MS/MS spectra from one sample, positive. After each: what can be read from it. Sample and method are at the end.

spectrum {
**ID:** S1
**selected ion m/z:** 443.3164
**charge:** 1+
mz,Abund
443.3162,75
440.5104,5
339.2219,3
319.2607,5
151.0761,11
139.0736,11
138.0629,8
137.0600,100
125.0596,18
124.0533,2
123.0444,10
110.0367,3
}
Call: C28H43O4+; most likely C28H42O4 as [M+H]+. No structure assigned. Class: Phenols. Eluted at 8.7 min.
Ranked candidates for C28H42O4 [M+H]+: Cc1c(O)cc(CCCCCCCCCCCCCCc2cc(O)c(C)c(O)c2)cc1O, p=10%; COc1cc(O)cc(CCCCCCCCCCCCCCc2cc(O)c(C)c(O)c2)c1 (in silico), p=5%; none of these, p=85%
Peak assignments: 443.3162 precursor; 151.0761 C9H11O2+; 137.0600 C8H9O2+; 125.0596 C7H9O2+; 123.0444 C7H7O2+

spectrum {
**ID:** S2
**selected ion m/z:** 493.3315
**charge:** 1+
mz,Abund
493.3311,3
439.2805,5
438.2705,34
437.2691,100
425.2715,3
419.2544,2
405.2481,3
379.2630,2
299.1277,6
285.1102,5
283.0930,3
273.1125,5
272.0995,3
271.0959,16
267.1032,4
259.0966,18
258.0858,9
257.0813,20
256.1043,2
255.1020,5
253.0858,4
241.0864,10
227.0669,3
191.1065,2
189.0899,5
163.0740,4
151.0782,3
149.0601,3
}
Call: Ion formula C32H45O4+; adduct and structure open. Eluted at 9.0 min.
Peak assignments: 493.3311 precursor; 437.2691 C28H37O4+ (loss of C4H8); 299.1277 C18H19O4+ (loss of C14H26); 273.1125 C16H17O4+; 259.0966 C15H15O4+; 257.0813 C15H13O4+; 255.1020 C16H15O3+; 241.0864 C15H13O3+

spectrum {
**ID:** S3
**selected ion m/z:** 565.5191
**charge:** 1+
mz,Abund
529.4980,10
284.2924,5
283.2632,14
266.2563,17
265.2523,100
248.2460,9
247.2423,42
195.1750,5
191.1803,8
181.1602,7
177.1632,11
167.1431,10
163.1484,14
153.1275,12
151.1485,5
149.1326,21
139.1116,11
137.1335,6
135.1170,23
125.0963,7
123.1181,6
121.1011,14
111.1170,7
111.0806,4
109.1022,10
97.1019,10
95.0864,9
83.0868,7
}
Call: Ion formula C36H69O4+; adduct and structure open. Class: Fatty Acyls. Eluted at 9.1 min.
Peak assignments: 529.4980 C36H65O2+ (loss of 2 H2O); 283.2632 C18H35O2+; 265.2523 C18H33O+; 247.2423 C18H31+; 195.1750 C13H23O+; 191.1803 C14H23+; 177.1632 C13H21+; 167.1431 C11H19O+; 163.1484 C12H19+; 153.1275 C10H17O+; 151.1485 C11H19+; 149.1326 C11H17+; 139.1116 C9H15O+; 137.1335 C10H17+; 135.1170 C10H15+; 125.0963 C8H13O+; 123.1181 C9H15+; 121.1011 C9H13+; 111.1170 C8H15+; 111.0806 C7H11O+; 109.1022 C8H13+; 97.1019 C7H13+; 95.0864 C7H11+

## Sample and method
Source given for the study: food metagenome
Instrument: maXis
Preparation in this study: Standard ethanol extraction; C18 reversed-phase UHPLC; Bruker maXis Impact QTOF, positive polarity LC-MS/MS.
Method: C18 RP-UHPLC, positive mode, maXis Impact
Extract: ethanol
Project: GFOP - Food - Plate11 grain nut
MassIVE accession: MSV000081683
